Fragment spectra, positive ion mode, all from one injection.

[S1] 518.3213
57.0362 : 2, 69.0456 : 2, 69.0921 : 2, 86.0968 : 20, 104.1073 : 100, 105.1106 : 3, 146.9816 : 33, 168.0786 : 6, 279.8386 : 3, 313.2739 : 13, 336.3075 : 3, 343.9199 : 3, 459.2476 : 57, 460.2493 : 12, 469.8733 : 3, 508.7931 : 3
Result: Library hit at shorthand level: LPC 16:0 | C24H50NO7P | [M+Na]+. Belongs to lysophosphatidylcholine. It comes off at 12.3 min.
Fragment ions: 86.0968 = C5H12N+; 104.1073 = C5H14NO+; 146.9816 = C2H5NaO4P+; 313.2739 = C19H37O3+; 459.2476 = C21H41NaO7P+ loss of C3H9N

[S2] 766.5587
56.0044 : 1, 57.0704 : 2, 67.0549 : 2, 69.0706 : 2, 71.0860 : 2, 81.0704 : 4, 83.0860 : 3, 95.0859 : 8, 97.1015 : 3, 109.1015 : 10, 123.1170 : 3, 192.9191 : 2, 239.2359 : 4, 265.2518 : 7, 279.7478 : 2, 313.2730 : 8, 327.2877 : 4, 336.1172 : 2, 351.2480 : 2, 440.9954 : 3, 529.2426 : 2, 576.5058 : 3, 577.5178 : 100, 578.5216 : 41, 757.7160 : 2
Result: Fragments are those of a phosphatidylglycerol (or its isomer BMP). Mass fits PG 34:1, C40H77O10P, as [M+NH4]+. Sum composition; the individual chains are not resolved. It comes off at 12.5 min.
Fragment ions: 81.0704 = C6H9+; 95.0859 = C7H11+; 109.1015 = C8H13+

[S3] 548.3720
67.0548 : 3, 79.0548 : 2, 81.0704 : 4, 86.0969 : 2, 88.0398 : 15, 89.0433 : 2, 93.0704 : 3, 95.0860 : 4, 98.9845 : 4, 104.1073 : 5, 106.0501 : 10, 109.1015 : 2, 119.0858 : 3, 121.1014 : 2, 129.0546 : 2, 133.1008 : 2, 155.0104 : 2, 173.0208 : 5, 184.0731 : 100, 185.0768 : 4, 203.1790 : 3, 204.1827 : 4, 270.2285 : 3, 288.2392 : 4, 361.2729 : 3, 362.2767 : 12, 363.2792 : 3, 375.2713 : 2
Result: [M+H]+ of LPC 20:2, C28H54NO7P (rule-based lipid annotation). It comes off at 12.4 min.
Fragment ions: 88.0398 = C3H6NO2+; 95.0860 = C7H11+; 98.9845 = H4O4P+; 104.1073 = C5H14NO+; 106.0501 = C3H8NO3+; 173.0208 = C3H10O6P+; 184.0731 = C5H15NO4P+

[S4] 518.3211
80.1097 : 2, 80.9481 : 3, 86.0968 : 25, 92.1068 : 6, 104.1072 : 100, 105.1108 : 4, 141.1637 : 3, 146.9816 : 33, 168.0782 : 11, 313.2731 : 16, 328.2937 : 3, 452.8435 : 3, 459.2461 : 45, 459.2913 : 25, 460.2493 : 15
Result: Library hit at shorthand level: LPC 16:0 | C24H50NO7P | [M+Na]+. Belongs to lysophosphatidylcholine. It comes off at 12.7 min.
Fragment ions: 86.0968 = C5H12N+; 104.1072 = C5H14NO+; 146.9816 = C2H5NaO4P+

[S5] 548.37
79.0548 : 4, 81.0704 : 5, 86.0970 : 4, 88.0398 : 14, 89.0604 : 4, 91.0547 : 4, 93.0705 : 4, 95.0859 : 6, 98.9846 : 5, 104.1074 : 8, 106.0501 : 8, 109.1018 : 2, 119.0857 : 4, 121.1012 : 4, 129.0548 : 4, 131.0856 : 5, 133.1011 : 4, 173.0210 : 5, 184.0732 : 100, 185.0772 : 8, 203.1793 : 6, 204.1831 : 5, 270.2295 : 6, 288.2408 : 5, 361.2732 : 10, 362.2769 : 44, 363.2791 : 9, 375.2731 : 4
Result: lysophosphatidylcholine; LPC 20:2; C28H54NO7P; [M+H]+. It comes off at 12.0 min.
Fragment ions: 79.0548 = C6H7+; 81.0704 = C6H9+; 88.0398 = C3H6NO2+; 91.0547 = C7H7+; 95.0859 = C7H11+; 98.9846 = H4O4P+; 104.1074 = C5H14NO+; 106.0501 = C3H8NO3+; 119.0857 = C9H11+; 121.1012 = C9H13+; 129.0548 = C6H9O3+; 131.0856 = C10H11+; 173.0210 = C3H10O6P+; 184.0732 = C5H15NO4P+; 203.1793 = C15H23+

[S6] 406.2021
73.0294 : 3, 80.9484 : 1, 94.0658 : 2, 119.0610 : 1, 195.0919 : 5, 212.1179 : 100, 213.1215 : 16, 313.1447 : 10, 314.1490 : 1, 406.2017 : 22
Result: No confident match or formula. It comes off at 12.1 min.

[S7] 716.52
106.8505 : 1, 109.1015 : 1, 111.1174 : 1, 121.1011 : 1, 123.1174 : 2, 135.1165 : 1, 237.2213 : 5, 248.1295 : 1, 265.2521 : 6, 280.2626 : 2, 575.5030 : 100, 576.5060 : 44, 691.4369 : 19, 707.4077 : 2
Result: phosphatidylethanolamine; PE 34:2; C39H74NO8P; [M+H]+. It comes off at 11.9 min.
Fragment ions: 237.2213 = C16H29O+; 575.5030 = C37H67O4+

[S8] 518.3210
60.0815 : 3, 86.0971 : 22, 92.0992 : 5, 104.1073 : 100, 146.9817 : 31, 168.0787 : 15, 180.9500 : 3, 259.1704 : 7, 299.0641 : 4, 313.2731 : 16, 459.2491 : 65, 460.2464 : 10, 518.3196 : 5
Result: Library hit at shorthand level: LPC 16:0 | C24H50NO7P | [M+Na]+. Class: lysophosphatidylcholine. It comes off at 12.5 min.
Fragment ions: 60.0815 = C3H10N+; 86.0971 = C5H12N+; 104.1073 = C5H14NO+; 146.9817 = C2H5NaO4P+; 459.2491 = C21H41NaO7P+ loss of C3H9N; 460.2464 = C20H40NNaO7P+ loss of C4H10; 518.3196 = C24H50NNaO7P+ (precursor)

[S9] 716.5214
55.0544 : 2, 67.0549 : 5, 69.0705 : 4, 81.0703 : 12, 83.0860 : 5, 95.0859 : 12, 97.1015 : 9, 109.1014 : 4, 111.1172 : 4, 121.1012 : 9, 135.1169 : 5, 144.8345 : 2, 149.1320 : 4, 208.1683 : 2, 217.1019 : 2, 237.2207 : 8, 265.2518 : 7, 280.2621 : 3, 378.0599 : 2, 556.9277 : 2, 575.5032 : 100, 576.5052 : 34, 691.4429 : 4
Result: Lipid: PE 34:2 (C39H74NO8P, [M+H]+). It comes off at 12.1 min.
Fragment ions: 67.0549 = C5H7+; 69.0705 = C5H9+; 81.0703 = C6H9+; 83.0860 = C6H11+; 95.0859 = C7H11+; 97.1015 = C7H13+; 109.1014 = C8H13+; 121.1012 = C9H13+; 135.1169 = C10H15+; 575.5032 = C37H67O4+

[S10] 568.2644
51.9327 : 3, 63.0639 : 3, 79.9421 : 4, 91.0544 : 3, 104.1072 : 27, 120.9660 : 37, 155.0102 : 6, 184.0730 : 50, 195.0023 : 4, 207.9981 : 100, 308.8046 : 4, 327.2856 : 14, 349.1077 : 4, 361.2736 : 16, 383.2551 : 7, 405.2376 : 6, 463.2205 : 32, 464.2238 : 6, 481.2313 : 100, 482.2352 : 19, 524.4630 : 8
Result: Not annotated. It comes off at 12.2 min.

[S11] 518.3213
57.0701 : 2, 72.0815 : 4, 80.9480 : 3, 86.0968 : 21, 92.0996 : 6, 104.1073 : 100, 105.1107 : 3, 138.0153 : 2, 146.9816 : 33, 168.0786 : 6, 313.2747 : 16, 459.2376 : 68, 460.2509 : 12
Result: [M+Na]+ of C24H50NO7P. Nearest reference: LPC 16:0; the fit is partial. Class: lysophosphatidylcholine. It comes off at 12.1 min.
Fragment ions: 57.0701 = C4H9+; 86.0968 = C5H12N+; 104.1073 = C5H14NO+; 146.9816 = C2H5NaO4P+; 313.2747 = C19H37O3+

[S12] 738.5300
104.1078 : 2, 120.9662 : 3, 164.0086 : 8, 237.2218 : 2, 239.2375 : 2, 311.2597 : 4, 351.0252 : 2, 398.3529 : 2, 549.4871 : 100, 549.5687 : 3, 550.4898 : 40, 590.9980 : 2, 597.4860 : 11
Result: phosphatidylglycerol (or its isomer BMP); PG 32:1; C38H73O10P; [M+NH4]+. It comes off at 12.6 min.
Fragment ions: 311.2597 = C19H35O3+; 549.4871 = C35H65O4+; 597.4860 = C32H70O7P+

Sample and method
Sample origin: Theonella swinhoei
MS platform: Q Exactive
Preparation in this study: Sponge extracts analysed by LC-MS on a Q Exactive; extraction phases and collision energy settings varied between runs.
Project: Theonella swinhoei (white chemotype)
